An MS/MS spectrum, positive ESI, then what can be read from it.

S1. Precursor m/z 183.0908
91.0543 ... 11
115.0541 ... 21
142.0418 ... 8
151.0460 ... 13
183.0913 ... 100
C12H11N2+; most likely C12H10N2 as [M+H]+. No structure assigned. Estimated probability 0.98. RT 274 s.
Annotated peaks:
91.0543 = C7H7+ loss of C5H4N2
115.0541 = C9H7+ loss of C3H4N2
183.0913 = C12H11N2+ (precursor)
Candidates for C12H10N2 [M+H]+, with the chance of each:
Harman, Cc1nccc2c1[nH]c1ccccc12 (0.27)
11bH-pyrazino[2,1-a]isoquinoline, C1=CN2C=Cc3ccccc3C2C=N1 (0.06)
something else (0.67)

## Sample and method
Organism: Burkholderia cenocepacia
Acquired on: impact II
Sample: extract: ethyl acetate; time: 24 h; medium: LB; strain: K562
Dataset: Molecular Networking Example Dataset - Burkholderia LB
